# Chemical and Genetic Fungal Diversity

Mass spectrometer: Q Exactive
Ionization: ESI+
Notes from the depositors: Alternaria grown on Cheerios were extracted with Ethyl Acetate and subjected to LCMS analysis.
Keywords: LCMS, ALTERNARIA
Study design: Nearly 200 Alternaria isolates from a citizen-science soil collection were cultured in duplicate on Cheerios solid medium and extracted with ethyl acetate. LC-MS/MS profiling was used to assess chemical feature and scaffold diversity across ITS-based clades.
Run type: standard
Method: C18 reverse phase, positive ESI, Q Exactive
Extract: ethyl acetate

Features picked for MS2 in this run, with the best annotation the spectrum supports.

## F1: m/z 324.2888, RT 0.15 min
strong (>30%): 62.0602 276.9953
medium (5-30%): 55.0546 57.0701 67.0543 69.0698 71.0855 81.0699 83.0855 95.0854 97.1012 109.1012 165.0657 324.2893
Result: Fragments are those of a N-acylethanolamine. Mass fits NAE 18:2, C20H37NO2, as [M+H]+. Double-bond position and branching are not determined.
Annotated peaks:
  324.2893 C20H38NO2+ precursor
  109.1012 C8H13+
  97.1012 C7H13+
  95.0854 C7H11+
  83.0855 C6H11+
  81.0699 C6H9+
  71.0855 C5H11+
  69.0698 C5H9+
  67.0543 C5H7+
  62.0602 C2H8NO+
  57.0701 C4H9+
  55.0546 C4H7+

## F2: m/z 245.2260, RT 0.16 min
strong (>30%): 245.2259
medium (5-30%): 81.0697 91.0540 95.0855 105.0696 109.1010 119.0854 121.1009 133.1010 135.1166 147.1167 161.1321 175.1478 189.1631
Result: The ion is best explained as C18H29+.
Annotated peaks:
  245.2259 C18H29+ precursor
  189.1631 C14H21+ loss of C4H8
  175.1478 C13H19+ loss of C5H10
  161.1321 C12H17+ loss of C6H12
  147.1167 C11H15+ loss of C7H14
  135.1166 C10H15+
  133.1010 C10H13+
  121.1009 C9H13+
  119.0854 C9H11+
  109.1010 C8H13+
  105.0696 C8H9+
  95.0855 C7H11+
  91.0540 C7H7+
  81.0697 C6H9+

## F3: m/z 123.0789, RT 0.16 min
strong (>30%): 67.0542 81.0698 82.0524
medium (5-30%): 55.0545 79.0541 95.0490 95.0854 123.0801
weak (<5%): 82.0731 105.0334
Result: The ion is C8H11O+.
Annotated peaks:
  123.0801 C8H11O+ precursor
  95.0854 C7H11+ loss of CO
  95.0490 C6H7O+ loss of C2H4
  81.0698 C6H9+ loss of C2H2O
  79.0541 C6H7+ loss of C2H4O
  67.0542 C5H7+ loss of C3H4O
  55.0545 C4H7+ loss of C4H4O

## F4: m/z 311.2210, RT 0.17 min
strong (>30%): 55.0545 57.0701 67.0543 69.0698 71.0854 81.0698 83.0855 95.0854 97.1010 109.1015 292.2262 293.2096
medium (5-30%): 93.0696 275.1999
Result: The ion is C18H31O4+.
Annotated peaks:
  293.2096 C18H29O3+ loss of H2O
  275.1999 C18H27O2+ loss of 2 H2O
  109.1015 C8H13+
  97.1010 C7H13+
  95.0854 C7H11+
  93.0696 C7H9+
  83.0855 C6H11+
  81.0698 C6H9+
  71.0854 C5H11+
  69.0698 C5H9+
  67.0543 C5H7+
  57.0701 C4H9+
  55.0545 C4H7+

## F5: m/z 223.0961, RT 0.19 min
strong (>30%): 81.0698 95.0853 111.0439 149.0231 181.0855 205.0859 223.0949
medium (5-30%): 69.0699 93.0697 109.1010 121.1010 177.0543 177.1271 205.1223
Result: The ion is C12H15O4+.
Annotated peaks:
  223.0949 C12H15O4+ precursor
  205.0859 C12H13O3+ loss of H2O
  181.0855 C10H13O3+ loss of C2H2O
  177.0543 C10H9O3+ loss of C2H6O
  149.0231 C8H5O3+ loss of C4H10O
  121.1010 C9H13+
  111.0439 C6H7O2+
  109.1010 C8H13+
  95.0853 C7H11+
  93.0697 C7H9+
  81.0698 C6H9+
  69.0699 C5H9+

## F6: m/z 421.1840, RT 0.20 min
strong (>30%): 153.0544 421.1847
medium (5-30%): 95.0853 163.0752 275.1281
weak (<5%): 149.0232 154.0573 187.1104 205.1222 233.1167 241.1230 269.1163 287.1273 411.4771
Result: Ion C22H29O8+, likely [M+H]+ of C22H28O8; structure open.
Structure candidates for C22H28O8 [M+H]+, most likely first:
  Aspertetranone C, Cc1oc(=O)c2c(c1C)OC1(C)C(C2)C(C)C2(O)CC(=O)C(C)(C)C(=O)C2(O)C1O, p=0.08
  Emerone A, Cc1oc(=O)c2c(c1C)OC1(C)C(O)C(=O)C3(O)C(C)(C)C(=O)CC3(O)C(C)C1C2, p=0.07
  not listed, p=0.85
Annotated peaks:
  421.1847 C22H29O8+ precursor
  275.1281 C16H19O4+
  233.1167 C14H17O3+
  205.1222 C13H17O2+
  163.0752 C10H11O2+
  153.0544 C8H9O3+
  149.0232 C8H5O3+
  95.0853 C7H11+

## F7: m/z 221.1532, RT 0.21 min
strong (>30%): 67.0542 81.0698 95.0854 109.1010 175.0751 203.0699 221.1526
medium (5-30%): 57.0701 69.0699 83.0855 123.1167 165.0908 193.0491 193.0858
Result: The ion is C14H21O2+.
Annotated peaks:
  221.1526 C14H21O2+ precursor
  165.0908 C10H13O2+ loss of C4H8
  123.1167 C9H15+ loss of C5H6O2
  109.1010 C8H13+
  95.0854 C7H11+
  83.0855 C6H11+
  81.0698 C6H9+
  69.0699 C5H9+
  67.0542 C5H7+
  57.0701 C4H9+

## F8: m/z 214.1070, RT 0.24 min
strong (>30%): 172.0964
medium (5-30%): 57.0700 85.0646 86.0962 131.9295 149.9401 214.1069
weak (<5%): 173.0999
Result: The ion is C10H16NO4+.
Annotated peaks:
  214.1069 C10H16NO4+ precursor
  172.0964 C8H14NO3+ loss of C2H2O
  86.0962 C5H12N+
  85.0646 C5H9O+
  57.0700 C4H9+

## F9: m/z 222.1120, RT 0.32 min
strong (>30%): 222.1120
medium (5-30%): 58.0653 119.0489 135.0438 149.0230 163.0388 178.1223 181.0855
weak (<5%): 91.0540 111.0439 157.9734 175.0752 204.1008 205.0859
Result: The ion is C12H16NO3+.
Annotated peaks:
  222.1120 C12H16NO3+ precursor
  205.0859 C12H13O3+ loss of NH3
  204.1008 C12H14NO2+ loss of H2O
  181.0855 C10H13O3+ loss of C2H3N
  178.1223 C11H16NO+ loss of CO2
  175.0752 C11H11O2+ loss of CH5NO
  163.0388 C9H7O3+ loss of C3H9N
  149.0230 C8H5O3+ loss of C4H11N
  135.0438 C8H7O2+ loss of C4H9NO
  119.0489 C8H7O+
  111.0439 C6H7O2+
  91.0540 C7H7+
  58.0653 C3H8N+

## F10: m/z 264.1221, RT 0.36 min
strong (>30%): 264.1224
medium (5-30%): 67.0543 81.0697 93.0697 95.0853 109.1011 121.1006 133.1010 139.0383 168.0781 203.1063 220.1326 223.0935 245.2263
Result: The ion is C14H18NO4+.
Annotated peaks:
  264.1224 C14H18NO4+ precursor
  220.1326 C13H18NO2+ loss of CO2
  203.1063 C13H15O2+ loss of CH3NO2
  168.0781 C9H12O3+•
  139.0383 C7H7O3+
  133.1010 C10H13+
  121.1006 C9H13+
  109.1011 C8H13+
  95.0853 C7H11+
  93.0697 C7H9+
  81.0697 C6H9+
  67.0543 C5H7+

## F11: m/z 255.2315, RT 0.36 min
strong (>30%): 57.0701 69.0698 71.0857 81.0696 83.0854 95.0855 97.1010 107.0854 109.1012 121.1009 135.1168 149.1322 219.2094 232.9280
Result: The ion is C16H31O2+. Class: Fatty Acyls.
Annotated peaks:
  219.2094 C16H27+ loss of 2 H2O
  135.1168 C10H15+
  121.1009 C9H13+
  109.1012 C8H13+
  107.0854 C8H11+
  97.1010 C7H13+
  95.0855 C7H11+
  83.0854 C6H11+
  81.0696 C6H9+
  71.0857 C5H11+
  69.0698 C5H9+
  57.0701 C4H9+

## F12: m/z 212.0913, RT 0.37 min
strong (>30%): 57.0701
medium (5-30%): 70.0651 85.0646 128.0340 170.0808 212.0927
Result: The ion is C10H14NO4+.
Annotated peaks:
  212.0927 C10H14NO4+ precursor
  170.0808 C8H12NO3+ loss of C2H2O
  128.0340 C5H6NO3+ loss of C5H8O
  85.0646 C5H9O+
  70.0651 C4H8N+
  57.0701 C4H9+

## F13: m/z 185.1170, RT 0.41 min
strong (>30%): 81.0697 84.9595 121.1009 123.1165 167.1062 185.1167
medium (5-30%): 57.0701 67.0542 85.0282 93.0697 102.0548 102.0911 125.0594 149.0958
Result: The ion is C10H17O3+.
Annotated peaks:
  185.1167 C10H17O3+ precursor
  167.1062 C10H15O2+ loss of H2O
  149.0958 C10H13O+ loss of 2 H2O
  125.0594 C7H9O2+ loss of C3H8O
  123.1165 C9H15+ loss of CH2O3
  121.1009 C9H13+ loss of CH2O2 + H2O
  93.0697 C7H9+ loss of C3H8O3
  85.0282 C4H5O2+
  81.0697 C6H9+
  67.0542 C5H7+
  57.0701 C4H9+

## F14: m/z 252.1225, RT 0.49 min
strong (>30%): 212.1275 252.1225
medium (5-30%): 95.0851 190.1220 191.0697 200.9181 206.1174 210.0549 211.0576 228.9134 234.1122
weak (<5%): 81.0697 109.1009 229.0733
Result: The ion is C13H18NO4+.
Annotated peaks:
  252.1225 C13H18NO4+ precursor
  234.1122 C13H16NO3+ loss of H2O
  206.1174 C12H16NO2+ loss of CH2O2
  191.0697 C11H11O3+ loss of C2H7NO
  190.1220 C12H16NO+ loss of CH2O3
  109.1009 C8H13+
  95.0851 C7H11+
  81.0697 C6H9+

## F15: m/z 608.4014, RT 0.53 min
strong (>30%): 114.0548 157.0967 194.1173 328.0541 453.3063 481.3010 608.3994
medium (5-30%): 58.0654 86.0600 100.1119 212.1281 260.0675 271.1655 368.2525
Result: Ion C31H54N5O7+, likely [M+H]+ of C31H53N5O7; structure open.
Structure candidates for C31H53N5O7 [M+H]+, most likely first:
  CCC(C)C1NC(=O)C2CCCN2C(=O)C(C(C)CC)OC(=O)CCNC(=O)C(C)N(C)C(=O)C(C(C)CC)N(C)C1=O, p=0.07
  CCC(C)C1N=C(O)C2CCCN2C(=O)C(CC(C)C)OC(=O)CCN=C(O)C(C)N(C)C(=O)C(C(C)CC)N(C)C1=O, p=0.06
  not listed, p=0.87
Annotated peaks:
  608.3994 C31H54N5O7+ precursor
  481.3010 C24H41N4O6+
  453.3063 C23H41N4O5+
  368.2525 C19H34N3O4+
  271.1655 C13H23N2O4+
  260.0675 C14H12O5+•
  212.1281 C11H18NO3+
  194.1173 C11H16NO2+
  157.0967 C7H13N2O2+
  114.0548 C5H8NO2+
  100.1119 C6H14N+
  86.0600 C4H8NO+
  58.0654 C3H8N+

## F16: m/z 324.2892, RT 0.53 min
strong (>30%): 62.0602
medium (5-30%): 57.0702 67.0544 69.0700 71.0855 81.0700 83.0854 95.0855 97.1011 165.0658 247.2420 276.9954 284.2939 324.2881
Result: Lipid: NAE 18:2 (C20H37NO2, [M+H]+). Double-bond position and branching are not determined.
Annotated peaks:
  324.2881 C20H38NO2+ precursor
  247.2420 C18H31+ loss of C2H7NO2
  97.1011 C7H13+
  95.0855 C7H11+
  83.0854 C6H11+
  81.0700 C6H9+
  71.0855 C5H11+
  69.0700 C5H9+
  67.0544 C5H7+
  62.0602 C2H8NO+
  57.0702 C4H9+

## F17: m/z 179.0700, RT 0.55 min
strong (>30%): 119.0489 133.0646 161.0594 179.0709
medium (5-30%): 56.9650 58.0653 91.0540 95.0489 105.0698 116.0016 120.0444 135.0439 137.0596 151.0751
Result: Ion C10H11O3+, likely [M+H]+ of C10H10O3; structure open.
Annotated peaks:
  179.0709 C10H11O3+ precursor
  161.0594 C10H9O2+ loss of H2O
  151.0751 C9H11O2+ loss of CO
  137.0596 C8H9O2+ loss of C2H2O
  135.0439 C8H7O2+ loss of C2H4O
  133.0646 C9H9O+ loss of CH2O2
  119.0489 C8H7O+ loss of C2H4O2
  105.0698 C8H9+ loss of C2H2O3
  95.0489 C6H7O+ loss of C4H4O2
  91.0540 C7H7+ loss of C3H4O3

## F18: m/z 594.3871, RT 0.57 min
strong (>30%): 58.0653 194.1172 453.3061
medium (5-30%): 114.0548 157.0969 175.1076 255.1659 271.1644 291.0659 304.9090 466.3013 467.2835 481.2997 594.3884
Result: Ion C30H52N5O7+, likely [M+H]+ of C30H51N5O7; structure open. Class: Peptidomimetics.
Structure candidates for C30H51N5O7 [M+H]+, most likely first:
  Destruxin B, CCC(C)C1N=C(O)C2CCCN2C(=O)C(CC(C)C)OC(=O)CCN=C(O)C(C)N(C)C(=O)C(C(C)C)N(C)C1=O, p=0.30
  Bursaphelocide-B, CCC(C)C1N=C(O)C2CCCN2C(=O)C(C(C)CC)OC(=O)CCN=C(O)C(C)N(C)C(=O)C(C(C)C)N(C)C1=O, p=0.05
  CCC(C)C1OC(=O)CCNC(=O)C(C)N(C)C(=O)C(C(C)C)N(C)C(=O)C(CC(C)C)NC(=O)C2CCCN2C1=O, p=0.03
  not listed, p=0.62
Annotated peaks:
  594.3884 C30H52N5O7+ precursor
  481.2997 C24H41N4O6+
  466.3013 C23H40N5O5+
  453.3061 C23H41N4O5+
  271.1644 C13H23N2O4+
  255.1659 C8H23N4O5+
  194.1172 C11H16NO2+
  175.1076 C7H15N2O3+
  157.0969 C7H13N2O2+
  114.0548 C5H8NO2+
  58.0653 C3H8N+

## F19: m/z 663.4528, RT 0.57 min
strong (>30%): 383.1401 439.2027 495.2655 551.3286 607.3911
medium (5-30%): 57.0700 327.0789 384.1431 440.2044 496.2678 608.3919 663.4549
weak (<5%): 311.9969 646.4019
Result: [M+H]+ of Tris(2,4-di-tert-butylphenyl)phosphate (C42H63O4P); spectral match. CC(C)(C)c1ccc(OP(=O)(Oc2ccc(C(C)(C)C)cc2C(C)(C)C)Oc2ccc(C(C)(C)C)cc2C(C)(C)C)c(C(C)(C)C)c1.
Annotated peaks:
  663.4549 C42H64O4P+ precursor
  607.3911 C38H56O4P+ loss of C4H8
  551.3286 C34H48O4P+
  495.2655 C30H40O4P+
  439.2027 C26H32O4P+
  383.1401 C22H24O4P+

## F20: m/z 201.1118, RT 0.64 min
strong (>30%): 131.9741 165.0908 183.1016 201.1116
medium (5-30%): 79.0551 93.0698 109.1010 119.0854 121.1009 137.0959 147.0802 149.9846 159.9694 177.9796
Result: Ion C10H17O4+, likely [M+H]+ of C10H16O4; structure open.
Annotated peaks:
  201.1116 C10H17O4+ precursor
  183.1016 C10H15O3+ loss of H2O
  165.0908 C10H13O2+ loss of 2 H2O
  147.0802 C10H11O+ loss of 3 H2O
  137.0959 C9H13O+ loss of CH2O2 + H2O
  121.1009 C9H13+ loss of CH4O4
  119.0854 C9H11+ loss of CH6O4
  109.1010 C8H13+ loss of C2H4O4
  93.0698 C7H9+

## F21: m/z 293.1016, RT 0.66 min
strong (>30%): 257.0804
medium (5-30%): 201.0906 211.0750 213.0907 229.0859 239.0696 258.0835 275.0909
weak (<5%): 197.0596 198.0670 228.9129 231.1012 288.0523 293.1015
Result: C15H16O6, seen as [M+H]+. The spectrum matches Altenuene, COc1cc(O)c2c(c1)C1=CC(O)C(O)CC1(C)OC2=O (MSI level 2).
Annotated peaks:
  293.1015 C15H17O6+ precursor
  275.0909 C15H15O5+ loss of H2O
  257.0804 C15H13O4+ loss of 2 H2O
  239.0696 C15H11O3+ loss of 3 H2O
  231.1012 C14H15O3+ loss of CH2O3
  229.0859 C14H13O3+ loss of CH2O2 + H2O
  213.0907 C14H13O2+ loss of CH4O4
  211.0750 C14H11O2+ loss of CH6O4
  201.0906 C13H13O2+ loss of C2H4O4
  197.0596 C13H9O2+ loss of C2H8O4

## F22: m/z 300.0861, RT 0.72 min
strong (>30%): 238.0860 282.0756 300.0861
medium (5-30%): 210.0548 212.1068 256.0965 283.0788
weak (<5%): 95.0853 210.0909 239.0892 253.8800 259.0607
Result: Ion C16H14NO5+, likely [M+H]+ of C16H13NO5; structure open.
Annotated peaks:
  300.0861 C16H14NO5+ precursor
  282.0756 C16H12NO4+ loss of H2O
  256.0965 C15H14NO3+ loss of CO2
  238.0860 C15H12NO2+ loss of CH2O3
  212.1068 C14H14NO+ loss of C2O4
  210.0548 C13H8NO2+ loss of C3H6O3

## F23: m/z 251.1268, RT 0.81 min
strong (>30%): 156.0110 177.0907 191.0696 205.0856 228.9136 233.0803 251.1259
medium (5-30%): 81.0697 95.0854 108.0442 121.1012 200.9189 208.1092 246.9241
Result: The ion is C14H19O4+.
Annotated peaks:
  251.1259 C14H19O4+ precursor
  208.1092 C12H16O3+•
  205.0856 C12H13O3+ loss of C2H6O
  191.0696 C11H11O3+ loss of C3H8O
  177.0907 C11H13O2+ loss of C3H6O2
  121.1012 C9H13+
  95.0854 C7H11+
  81.0697 C6H9+

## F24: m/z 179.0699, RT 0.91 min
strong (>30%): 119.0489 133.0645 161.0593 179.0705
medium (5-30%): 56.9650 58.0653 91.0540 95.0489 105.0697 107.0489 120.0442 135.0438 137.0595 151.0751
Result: The ion is C10H11O3+.
Annotated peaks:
  179.0705 C10H11O3+ precursor
  161.0593 C10H9O2+ loss of H2O
  151.0751 C9H11O2+ loss of CO
  137.0595 C8H9O2+ loss of C2H2O
  135.0438 C8H7O2+ loss of C2H4O
  133.0645 C9H9O+ loss of CH2O2
  119.0489 C8H7O+ loss of C2H4O2
  107.0489 C7H7O+ loss of C3H4O2
  105.0697 C8H9+ loss of C2H2O3
  95.0489 C6H7O+ loss of C4H4O2
  91.0540 C7H7+ loss of C3H4O3

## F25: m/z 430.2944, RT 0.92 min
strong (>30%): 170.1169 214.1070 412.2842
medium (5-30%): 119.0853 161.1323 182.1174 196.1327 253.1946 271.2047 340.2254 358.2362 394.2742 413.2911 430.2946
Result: [M+H]+ of C26H39NO4; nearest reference CCC(C)c1c(O)c(C(=O)C2C3C(C)CC(C)CC3C=CC2C2(C)OC2C)c(O)n1C, or a close isomer.
Annotated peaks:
  430.2946 C26H40NO4+ precursor
  412.2842 C26H38NO3+ loss of H2O
  394.2742 C26H36NO2+ loss of 2 H2O
  358.2362 C22H32NO3+ loss of C4H8O
  340.2254 C22H30NO2+ loss of C4H10O2
  214.1070 C10H16NO4+
  196.1327 C11H18NO2+
  182.1174 C10H16NO2+
  170.1169 C9H16NO2+
  161.1323 C12H17+
  119.0853 C9H11+

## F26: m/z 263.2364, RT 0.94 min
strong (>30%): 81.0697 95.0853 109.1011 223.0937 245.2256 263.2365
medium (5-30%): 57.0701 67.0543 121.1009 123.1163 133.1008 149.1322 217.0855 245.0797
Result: The ion is C18H31O+.
Annotated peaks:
  263.2365 C18H31O+ precursor
  245.2256 C18H29+ loss of H2O
  149.1322 C11H17+
  133.1008 C10H13+
  123.1163 C9H15+
  121.1009 C9H13+
  109.1011 C8H13+
  95.0853 C7H11+
  81.0697 C6H9+
  67.0543 C5H7+
  57.0701 C4H9+

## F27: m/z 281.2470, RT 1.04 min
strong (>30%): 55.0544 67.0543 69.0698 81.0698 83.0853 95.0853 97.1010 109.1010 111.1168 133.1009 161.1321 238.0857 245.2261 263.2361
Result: The ion is C18H33O2+. Class: Fatty Acyls.
Annotated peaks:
  263.2361 C18H31O+ loss of H2O
  245.2261 C18H29+ loss of 2 H2O
  133.1009 C10H13+
  111.1168 C8H15+
  109.1010 C8H13+
  97.1010 C7H13+
  95.0853 C7H11+
  83.0853 C6H11+
  81.0698 C6H9+
  69.0698 C5H9+
  67.0543 C5H7+
  55.0544 C4H7+

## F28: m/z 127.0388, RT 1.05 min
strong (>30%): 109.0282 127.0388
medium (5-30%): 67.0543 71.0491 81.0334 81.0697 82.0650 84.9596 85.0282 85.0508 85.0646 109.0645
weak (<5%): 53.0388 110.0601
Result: The ion is C6H7O3+.
Annotated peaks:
  127.0388 C6H7O3+ precursor
  109.0282 C6H5O2+ loss of H2O
  85.0282 C4H5O2+ loss of C2H2O
  81.0334 C5H5O+ loss of CH2O2
  71.0491 C4H7O+ loss of C2O2
  53.0388 C4H5+ loss of C2H2O3

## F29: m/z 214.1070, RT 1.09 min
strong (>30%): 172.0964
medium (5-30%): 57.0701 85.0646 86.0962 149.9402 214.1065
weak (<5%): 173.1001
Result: The ion is C10H16NO4+.
Annotated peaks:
  214.1065 C10H16NO4+ precursor
  172.0964 C8H14NO3+ loss of C2H2O
  86.0962 C5H12N+
  85.0646 C5H9O+
  57.0701 C4H9+

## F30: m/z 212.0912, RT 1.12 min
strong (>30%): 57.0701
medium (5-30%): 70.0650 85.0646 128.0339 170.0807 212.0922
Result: The ion is C10H14NO4+.
Annotated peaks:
  212.0922 C10H14NO4+ precursor
  170.0807 C8H12NO3+ loss of C2H2O
  128.0339 C5H6NO3+ loss of C5H8O
  85.0646 C5H9O+
  70.0650 C4H8N+
  57.0701 C4H9+

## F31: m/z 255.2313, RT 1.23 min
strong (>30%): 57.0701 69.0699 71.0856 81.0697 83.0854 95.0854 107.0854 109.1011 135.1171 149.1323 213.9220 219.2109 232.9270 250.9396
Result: The ion is C16H31O2+.
Annotated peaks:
  219.2109 C16H27+ loss of 2 H2O
  135.1171 C10H15+
  109.1011 C8H13+
  107.0854 C8H11+
  95.0854 C7H11+
  83.0854 C6H11+
  81.0697 C6H9+
  71.0856 C5H11+
  69.0699 C5H9+
  57.0701 C4H9+

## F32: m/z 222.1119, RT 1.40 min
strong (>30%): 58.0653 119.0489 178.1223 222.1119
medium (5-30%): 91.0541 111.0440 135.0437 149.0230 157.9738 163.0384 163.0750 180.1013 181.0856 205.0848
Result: The ion is C12H16NO3+.
Annotated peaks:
  222.1119 C12H16NO3+ precursor
  205.0848 C12H13O3+ loss of NH3
  181.0856 C10H13O3+ loss of C2H3N
  180.1013 C10H14NO2+ loss of C2H2O
  178.1223 C11H16NO+ loss of CO2
  163.0750 C10H11O2+ loss of C2H5NO
  163.0384 C9H7O3+ loss of C3H9N
  149.0230 C8H5O3+ loss of C4H11N
  135.0437 C8H7O2+ loss of C4H9NO
  119.0489 C8H7O+
  111.0440 C6H7O2+
  91.0541 C7H7+

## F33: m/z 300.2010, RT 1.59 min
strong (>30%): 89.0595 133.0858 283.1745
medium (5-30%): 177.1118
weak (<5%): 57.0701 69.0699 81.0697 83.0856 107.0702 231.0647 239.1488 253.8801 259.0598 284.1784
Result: [M+NH4]+ of C12H26O7: Hexaethylene glycol, OCCOCCOCCOCCOCCOCCO.
Structure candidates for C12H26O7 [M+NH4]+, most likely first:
  Hexaethylene glycol, OCCOCCOCCOCCOCCOCCO, p=0.93
  not listed, p=0.07
Annotated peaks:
  283.1745 C12H27O7+ loss of NH3
  133.0858 C6H13O3+ (piece *CCOCCOCCO)
  89.0595 C4H9O2+ (piece *CCOCCO)
